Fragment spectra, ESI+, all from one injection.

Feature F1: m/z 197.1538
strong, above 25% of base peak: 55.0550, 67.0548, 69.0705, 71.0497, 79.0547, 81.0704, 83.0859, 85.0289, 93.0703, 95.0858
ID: Precursor ion composition C12H21O2+; no structure assigned. It comes off at 0.1 min.
Peak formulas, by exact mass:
- 95.0858 C7H11+
- 93.0703 C7H9+
- 85.0289 C4H5O2+
- 83.0859 C6H11+
- 81.0704 C6H9+
- 79.0547 C6H7+
- 71.0497 C4H7O+
- 69.0705 C5H9+
- 67.0548 C5H7+
- 55.0550 C4H7+

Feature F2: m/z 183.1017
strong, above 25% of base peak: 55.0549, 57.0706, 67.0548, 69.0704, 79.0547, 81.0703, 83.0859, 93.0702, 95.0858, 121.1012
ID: Precursor ion composition C10H15O3+; no structure assigned. It comes off at 0.1 min.
Peak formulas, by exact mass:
- 121.1012 C9H13+ (loss of CH2O3)
- 95.0858 C7H11+ (loss of C3H4O3)
- 93.0702 C7H9+ (loss of C3H6O3)
- 83.0859 C6H11+
- 81.0703 C6H9+
- 79.0547 C6H7+
- 69.0704 C5H9+
- 67.0548 C5H7+
- 57.0706 C4H9+
- 55.0549 C4H7+

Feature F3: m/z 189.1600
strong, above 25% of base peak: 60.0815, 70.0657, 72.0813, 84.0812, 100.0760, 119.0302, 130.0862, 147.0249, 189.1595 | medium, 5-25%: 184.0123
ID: The ion is C9H21N2O2+. It comes off at 0.3 min.
Peak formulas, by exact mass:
- 189.1595 precursor
- 130.0862 C6H12NO2+ (loss of C3H9N)
- 100.0760 C5H10NO+ (loss of C4H11NO)
- 84.0812 C5H10N+
- 72.0813 C4H10N+
- 70.0657 C4H8N+
- 60.0815 C3H10N+

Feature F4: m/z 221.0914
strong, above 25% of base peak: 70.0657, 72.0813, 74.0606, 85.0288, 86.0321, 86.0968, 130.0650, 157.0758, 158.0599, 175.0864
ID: The ion is C11H13N2O3+. It comes off at 0.5 min.
Structure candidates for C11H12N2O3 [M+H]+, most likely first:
- Oxindolylalanine, NC(CC1C(=O)Nc2ccccc21)C(=O)O: 0.20
- O=CC1CC2(O)c3ccccc3NC2(O)N1: 0.04
- none of these: 0.76
Peak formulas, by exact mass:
- 175.0864 C10H11N2O+ (loss of CH2O2)
- 158.0599 C10H8NO+ (loss of CH5NO2)
- 157.0758 C10H9N2+ (loss of CH2O2 + H2O)
- 130.0650 C9H8N+ (loss of C2H5NO3)
- 85.0288 C4H5O2+
- 74.0606 C3H8NO+
- 70.0657 C4H8N+

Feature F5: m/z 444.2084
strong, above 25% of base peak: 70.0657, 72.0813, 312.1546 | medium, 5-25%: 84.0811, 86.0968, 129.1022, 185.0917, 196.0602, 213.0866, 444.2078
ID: Ion C18H30N5O8+, likely [M+H]+ of C18H29N5O8; structure open. It comes off at 0.5 min.
Structure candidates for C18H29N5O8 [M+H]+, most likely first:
- CC(C)C(NC(=O)C1CCCN1C(=O)C(N)CC(=O)O)C(=O)NC(CC(N)=O)C(=O)O (in silico): 0.18
- none of these: 0.82
Peak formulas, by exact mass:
- 444.2078 precursor
- 312.1546 C14H22N3O5+
- 213.0866 C9H13N2O4+
- 196.0602 C9H10NO4+
- 185.0917 C8H13N2O3+
- 129.1022 C6H13N2O+
- 86.0968 C5H12N+
- 84.0811 C5H10N+
- 72.0813 C4H10N+
- 70.0657 C4H8N+

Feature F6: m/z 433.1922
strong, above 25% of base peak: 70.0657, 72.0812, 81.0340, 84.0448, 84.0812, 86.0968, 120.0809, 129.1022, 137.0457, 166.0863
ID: Ion C17H29N4O9+, likely [M+H]+ of C17H28N4O9; structure open. It comes off at 0.6 min.
Peak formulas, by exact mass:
- 166.0863 C9H12NO2+
- 129.1022 C6H13N2O+
- 120.0809 C8H10N+
- 86.0968 C5H12N+
- 84.0812 C5H10N+
- 84.0448 C4H6NO+
- 81.0340 C5H5O+
- 72.0812 C4H10N+
- 70.0657 C4H8N+

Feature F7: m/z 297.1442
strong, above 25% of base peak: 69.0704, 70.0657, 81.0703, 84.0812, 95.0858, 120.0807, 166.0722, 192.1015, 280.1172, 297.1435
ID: Best formula C14H20N2O5 as [M+H]+; not identified further. It comes off at 0.6 min.
Peak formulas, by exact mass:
- 297.1435 precursor
- 280.1172 C14H18NO5+ (loss of NH3)
- 192.1015 C11H14NO2+
- 166.0722 C5H12NO5+
- 120.0807 C8H10N+
- 95.0858 C7H11+
- 84.0812 C5H10N+
- 81.0703 C6H9+
- 70.0657 C4H8N+
- 69.0704 C5H9+

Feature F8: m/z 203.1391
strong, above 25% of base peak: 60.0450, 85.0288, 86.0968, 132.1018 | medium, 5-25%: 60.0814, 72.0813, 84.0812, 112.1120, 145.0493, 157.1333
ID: The ion is C9H19N2O3+. It comes off at 0.6 min.
Peak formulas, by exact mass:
- 157.1333 C8H17N2O+ (loss of CH2O2)
- 132.1018 C6H14NO2+ (loss of C3H5NO)
- 112.1120 C7H14N+ (loss of C2H5NO3)
- 86.0968 C5H12N+
- 85.0288 C4H5O2+
- 84.0812 C5H10N+
- 72.0813 C4H10N+
- 60.0814 C3H10N+
- 60.0450 C2H6NO+

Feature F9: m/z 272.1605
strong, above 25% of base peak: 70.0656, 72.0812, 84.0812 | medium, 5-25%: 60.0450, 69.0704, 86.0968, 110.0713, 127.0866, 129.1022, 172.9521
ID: Ion C12H22N3O4+, likely [M+H]+ of C12H21N3O4; structure open. It comes off at 0.8 min.
Structure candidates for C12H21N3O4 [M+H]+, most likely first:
- Gly-Val-Pro, CC(C)C(NC(=O)CN)C(=O)N1CCCC1C(=O)O: 0.26
- none of these: 0.74
Peak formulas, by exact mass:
- 129.1022 C6H13N2O+
- 127.0866 C6H11N2O+
- 110.0713 C5H8N3+
- 86.0968 C5H12N+
- 84.0812 C5H10N+
- 72.0812 C4H10N+
- 70.0656 C4H8N+
- 69.0704 C5H9+
- 60.0450 C2H6NO+

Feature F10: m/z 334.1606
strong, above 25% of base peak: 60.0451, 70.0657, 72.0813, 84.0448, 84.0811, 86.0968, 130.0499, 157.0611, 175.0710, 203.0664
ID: Ion C13H24N3O7+, likely [M+H]+ of C13H23N3O7; structure open. It comes off at 1.3 min.
Peak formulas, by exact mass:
- 203.0664 C7H11N2O5+
- 175.0710 C6H11N2O4+
- 157.0611 C6H9N2O3+
- 130.0499 C5H8NO3+
- 86.0968 C5H12N+
- 84.0811 C5H10N+
- 84.0448 C4H6NO+
- 72.0813 C4H10N+
- 70.0657 C4H8N+
- 60.0451 C2H6NO+

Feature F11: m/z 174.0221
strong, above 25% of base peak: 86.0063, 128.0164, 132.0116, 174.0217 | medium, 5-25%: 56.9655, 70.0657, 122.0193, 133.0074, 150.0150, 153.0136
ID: The ion is C6H8NO3S+. It comes off at 1.5 min.
Structure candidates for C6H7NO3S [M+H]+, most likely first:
- 7-oxo-4-thia-1-azabicyclo[3.2.0]heptane-2-carboxylic acid, O=C(O)C1CSC2CC(=O)N21: 0.17
- CC(=O)C1=NC(C(=O)O)CS1 (in silico): 0.16
- 7-oxo-4-thia-1-azabicyclo[3.2.0]heptane-3-carboxylic acid, O=C(O)C1CN2C(=O)CC2S1: 0.04
- none of these: 0.63
Peak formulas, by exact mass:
- 174.0217 precursor
- 132.0116 C4H6NO2S+ (loss of C2H2O)
- 128.0164 C5H6NOS+ (loss of CH2O2)
- 86.0063 C3H4NS+ (loss of C3H4O3)
- 70.0657 C4H8N+

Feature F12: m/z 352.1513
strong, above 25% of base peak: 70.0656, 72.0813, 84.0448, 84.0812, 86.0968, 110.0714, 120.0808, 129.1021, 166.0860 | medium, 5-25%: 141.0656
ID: Ion C16H22N3O6+, likely [M+H]+ of C16H21N3O6; structure open. It comes off at 2.1 min.
Structure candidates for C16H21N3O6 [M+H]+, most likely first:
- Gly-Glu-Phe, NCC(=O)NC(CCC(=O)O)C(=O)NC(Cc1ccccc1)C(=O)O: 0.30
- Glu-Gly-Phe, NC(CCC(=O)O)C(=O)NCC(=O)NC(Cc1ccccc1)C(=O)O: 0.08
- none of these: 0.62
Peak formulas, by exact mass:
- 166.0860 C9H12NO2+
- 141.0656 C6H9N2O2+
- 129.1021 C6H13N2O+
- 120.0808 C8H10N+
- 110.0714 C5H8N3+
- 86.0968 C5H12N+
- 84.0812 C5H10N+
- 84.0448 C4H6NO+
- 72.0813 C4H10N+
- 70.0656 C4H8N+

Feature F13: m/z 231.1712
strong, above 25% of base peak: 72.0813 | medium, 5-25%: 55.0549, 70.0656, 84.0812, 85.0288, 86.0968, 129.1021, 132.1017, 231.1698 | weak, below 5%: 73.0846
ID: Neutral formula C11H22N2O3 ([M+H]+); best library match ValylIsoleucine, SMILES CCC(C)C(NC(=O)C(N)C(C)C)C(=O)O. A positional isomer or stereoisomer could give the same spectrum. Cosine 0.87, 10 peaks. It comes off at 2.1 min.
Peak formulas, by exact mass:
- 231.1698 precursor
- 132.1017 C6H14NO2+ (loss of C5H9NO)
- 129.1021 C6H13N2O+
- 86.0968 C5H12N+
- 84.0812 C5H10N+
- 72.0813 C4H10N+
- 70.0656 C4H8N+
- 55.0549 C4H7+

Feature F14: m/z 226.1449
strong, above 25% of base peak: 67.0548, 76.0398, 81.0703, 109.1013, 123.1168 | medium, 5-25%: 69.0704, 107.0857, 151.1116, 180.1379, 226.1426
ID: The ion is C12H20NO3+. It comes off at 2.3 min.
Peak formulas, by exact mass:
- 226.1426 precursor
- 180.1379 C11H18NO+ (loss of CH2O2)
- 151.1116 C10H15O+ (loss of C2H5NO2)
- 123.1168 C9H15+
- 109.1013 C8H13+
- 107.0857 C8H11+
- 81.0703 C6H9+
- 76.0398 C2H6NO2+
- 69.0704 C5H9+
- 67.0548 C5H7+

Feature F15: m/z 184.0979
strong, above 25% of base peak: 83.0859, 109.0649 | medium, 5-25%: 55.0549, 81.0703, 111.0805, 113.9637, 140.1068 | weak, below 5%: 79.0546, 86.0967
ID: The ion is C9H14NO3+. Class: Carboxylic acids and derivatives. It comes off at 2.3 min.
Peak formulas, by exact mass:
- 140.1068 C8H14NO+ (loss of CO2)
- 111.0805 C7H11O+ (loss of C2H3NO2)
- 109.0649 C7H9O+ (loss of C2H5NO2)
- 86.0967 C5H12N+ (loss of C4H2O3)
- 83.0859 C6H11+
- 81.0703 C6H9+
- 79.0546 C6H7+
- 55.0549 C4H7+

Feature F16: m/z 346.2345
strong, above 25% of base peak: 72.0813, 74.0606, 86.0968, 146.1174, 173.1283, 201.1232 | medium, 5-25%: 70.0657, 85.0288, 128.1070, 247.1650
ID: Ion C16H32N3O5+, likely [M+H]+ of C16H31N3O5; structure open. It comes off at 2.4 min.
Peak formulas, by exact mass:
- 247.1650 C11H23N2O4+ (loss of C5H9NO)
- 201.1232 C9H17N2O3+
- 173.1283 C8H17N2O2+
- 146.1174 C7H16NO2+
- 128.1070 C7H14NO+
- 86.0968 C5H12N+
- 85.0288 C4H5O2+
- 74.0606 C3H8NO+
- 72.0813 C4H10N+
- 70.0657 C4H8N+

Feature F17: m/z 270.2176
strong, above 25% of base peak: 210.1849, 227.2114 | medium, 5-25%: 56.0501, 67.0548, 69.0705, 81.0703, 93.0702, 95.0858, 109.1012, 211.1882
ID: Ion C14H28N3O2+, likely [M+H]+ of C14H27N3O2; structure open. It comes off at 2.5 min.
Peak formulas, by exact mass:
- 227.2114 C13H27N2O+ (loss of HNCO)
- 210.1849 C13H24NO+ (loss of CH4N2O)
- 109.1012 C8H13+
- 95.0858 C7H11+
- 93.0702 C7H9+
- 81.0703 C6H9+
- 69.0705 C5H9+
- 67.0548 C5H7+
- 56.0501 C3H6N+

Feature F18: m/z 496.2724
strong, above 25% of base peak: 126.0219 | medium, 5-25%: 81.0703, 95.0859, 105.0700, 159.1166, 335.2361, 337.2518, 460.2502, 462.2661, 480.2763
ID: The ion is C26H42NO6S+. It comes off at 2.6 min.
Peak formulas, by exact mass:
- 460.2502 C26H38NO4S+ (loss of 2 H2O)
- 337.2518 C24H33O+
- 335.2361 C24H31O+
- 159.1166 C12H15+
- 126.0219 C2H8NO3S+
- 105.0700 C8H9+
- 95.0859 C7H11+
- 81.0703 C6H9+

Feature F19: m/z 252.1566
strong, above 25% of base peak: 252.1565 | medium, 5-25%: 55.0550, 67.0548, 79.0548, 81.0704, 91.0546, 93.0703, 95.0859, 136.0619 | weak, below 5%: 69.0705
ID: The ion is C12H23NNaO3+. This ion alone may not settle the call. It comes off at 2.6 min.
Peak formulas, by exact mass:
- 252.1565 precursor
- 95.0859 C7H11+
- 93.0703 C7H9+
- 91.0546 C7H7+
- 81.0704 C6H9+
- 79.0548 C6H7+
- 69.0705 C5H9+
- 67.0548 C5H7+
- 55.0550 C4H7+

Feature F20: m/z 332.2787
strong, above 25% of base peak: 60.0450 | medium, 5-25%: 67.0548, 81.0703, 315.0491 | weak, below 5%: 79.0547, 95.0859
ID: Ion C18H38NO4+, likely [M+H]+ of C18H37NO4; structure open. It comes off at 2.6 min.
Peak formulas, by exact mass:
- 95.0859 C7H11+
- 81.0703 C6H9+
- 79.0547 C6H7+
- 67.0548 C5H7+
- 60.0450 C2H6NO+

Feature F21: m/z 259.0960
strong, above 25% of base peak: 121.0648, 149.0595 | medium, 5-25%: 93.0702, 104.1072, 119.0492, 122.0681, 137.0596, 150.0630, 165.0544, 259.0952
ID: The ion is C15H15O4+. Class: Stilbenes. It comes off at 2.7 min.
Peak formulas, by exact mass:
- 259.0952 precursor
- 165.0544 C9H9O3+ (loss of C6H6O)
- 149.0595 C9H9O2+
- 137.0596 C8H9O2+
- 121.0648 C8H9O+
- 119.0492 C8H7O+
- 93.0702 C7H9+

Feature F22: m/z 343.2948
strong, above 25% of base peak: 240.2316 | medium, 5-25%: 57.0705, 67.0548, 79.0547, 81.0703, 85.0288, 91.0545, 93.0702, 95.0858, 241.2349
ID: The ion is C19H39N2O3+. It comes off at 2.7 min.
Peak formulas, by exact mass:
- 240.2316 C15H30NO+
- 95.0858 C7H11+
- 93.0702 C7H9+
- 91.0545 C7H7+
- 85.0288 C4H5O2+
- 81.0703 C6H9+
- 79.0547 C6H7+
- 67.0548 C5H7+
- 57.0705 C4H9+

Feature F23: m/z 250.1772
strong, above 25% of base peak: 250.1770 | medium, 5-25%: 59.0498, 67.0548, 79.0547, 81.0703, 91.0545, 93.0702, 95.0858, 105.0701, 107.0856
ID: The ion is C13H25NNaO2+. This ion alone may not settle the call. It comes off at 2.7 min.
Peak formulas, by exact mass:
- 250.1770 precursor
- 107.0856 C8H11+
- 105.0701 C8H9+
- 95.0858 C7H11+
- 93.0702 C7H9+
- 91.0545 C7H7+
- 81.0703 C6H9+
- 79.0547 C6H7+
- 67.0548 C5H7+
- 59.0498 C3H7O+

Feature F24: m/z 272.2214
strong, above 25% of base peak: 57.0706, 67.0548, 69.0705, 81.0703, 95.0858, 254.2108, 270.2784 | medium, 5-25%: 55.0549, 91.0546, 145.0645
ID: The ion is C15H30NO3+. It comes off at 2.8 min.
Peak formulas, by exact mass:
- 254.2108 C15H28NO2+ (loss of H2O)
- 95.0858 C7H11+
- 91.0546 C7H7+
- 81.0703 C6H9+
- 69.0705 C5H9+
- 67.0548 C5H7+
- 57.0706 C4H9+
- 55.0549 C4H7+

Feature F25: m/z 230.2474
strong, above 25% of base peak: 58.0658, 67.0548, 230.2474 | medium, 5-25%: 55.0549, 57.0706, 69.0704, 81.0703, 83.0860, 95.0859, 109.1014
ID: The ion is C14H32NO+. It comes off at 2.8 min.
Peak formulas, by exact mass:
- 230.2474 precursor
- 109.1014 C8H13+
- 95.0859 C7H11+
- 83.0860 C6H11+
- 81.0703 C6H9+
- 69.0704 C5H9+
- 67.0548 C5H7+
- 57.0706 C4H9+
- 55.0549 C4H7+

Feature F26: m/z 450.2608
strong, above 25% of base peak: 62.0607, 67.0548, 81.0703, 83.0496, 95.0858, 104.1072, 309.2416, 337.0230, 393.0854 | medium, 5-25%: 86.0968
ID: The ion is C21H41NO7P+. It comes off at 2.8 min.
Peak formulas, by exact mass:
- 309.2416 C19H33O3+
- 104.1072 C5H14NO+
- 95.0858 C7H11+
- 86.0968 C5H12N+
- 83.0496 C5H7O+
- 81.0703 C6H9+
- 67.0548 C5H7+
- 62.0607 C2H8NO+

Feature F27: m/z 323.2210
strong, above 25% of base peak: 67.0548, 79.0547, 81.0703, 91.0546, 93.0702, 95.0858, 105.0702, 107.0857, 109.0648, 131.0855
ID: The ion is C19H31O4+. It comes off at 2.8 min.
Peak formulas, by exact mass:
- 131.0855 C10H11+
- 109.0648 C7H9O+
- 107.0857 C8H11+
- 105.0702 C8H9+
- 95.0858 C7H11+
- 93.0702 C7H9+
- 91.0546 C7H7+
- 81.0703 C6H9+
- 79.0547 C6H7+
- 67.0548 C5H7+

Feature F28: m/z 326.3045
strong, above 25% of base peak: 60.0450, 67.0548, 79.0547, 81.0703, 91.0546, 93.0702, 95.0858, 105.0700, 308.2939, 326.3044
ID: Ion C20H40NO2+, likely [M+H]+ of C20H39NO2; structure open. It comes off at 2.8 min.
Structure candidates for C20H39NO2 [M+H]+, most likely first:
- 2-amino-1-hydroxyicos-11-en-3-one, CCCCCCCCC=CCCCCCCCC(=O)C(N)CO: 0.24
- N-[(E,2R)-1-hydroxyoctadec-4-en-2-yl]acetamide, CCCCCCCCCCCCCC=CCC(CO)NC(C)=O: 0.03
- none of these: 0.73
Peak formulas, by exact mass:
- 326.3044 precursor
- 308.2939 C20H38NO+ (loss of H2O)
- 105.0700 C8H9+
- 95.0858 C7H11+
- 93.0702 C7H9+
- 91.0546 C7H7+
- 81.0703 C6H9+
- 79.0547 C6H7+
- 67.0548 C5H7+
- 60.0450 C2H6NO+

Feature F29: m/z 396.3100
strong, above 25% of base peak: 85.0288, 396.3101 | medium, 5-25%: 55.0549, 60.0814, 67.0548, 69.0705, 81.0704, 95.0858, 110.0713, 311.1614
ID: The ion is C23H42NO4+. It comes off at 2.8 min.
Peak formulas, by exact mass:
- 396.3101 precursor
- 95.0858 C7H11+
- 85.0288 C4H5O2+
- 81.0704 C6H9+
- 69.0705 C5H9+
- 67.0548 C5H7+
- 60.0814 C3H10N+
- 55.0549 C4H7+

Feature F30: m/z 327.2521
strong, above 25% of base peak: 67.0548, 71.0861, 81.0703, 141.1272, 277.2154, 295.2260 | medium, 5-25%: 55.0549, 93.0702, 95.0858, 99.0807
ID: Ion C19H35O4+, likely [M+H]+ of C19H34O4; structure open. It comes off at 2.9 min.
Structure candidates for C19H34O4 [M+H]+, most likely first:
- CCCCCC(=O)CCCC(=O)CCCCCCCC(=O)OC (in silico): 0.12
- none of these: 0.88
Peak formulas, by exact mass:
- 295.2260 C18H31O3+ (loss of CH4O)
- 277.2154 C18H29O2+ (loss of CH6O2)
- 141.1272 C9H17O+
- 99.0807 C6H11O+
- 95.0858 C7H11+
- 93.0702 C7H9+
- 81.0703 C6H9+
- 71.0861 C5H11+
- 67.0548 C5H7+
- 55.0549 C4H7+

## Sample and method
Source: Mus musculus
Acquired on: Q Exactive Plus
Study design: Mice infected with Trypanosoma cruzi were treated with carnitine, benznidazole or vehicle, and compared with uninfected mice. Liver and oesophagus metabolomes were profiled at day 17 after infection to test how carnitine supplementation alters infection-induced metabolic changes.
Treatment: infected, carnitine
Strain: C3H/HeJ
Time: 17 days after infection
Material: oesophagus
Health: acute Chagas disease
Method: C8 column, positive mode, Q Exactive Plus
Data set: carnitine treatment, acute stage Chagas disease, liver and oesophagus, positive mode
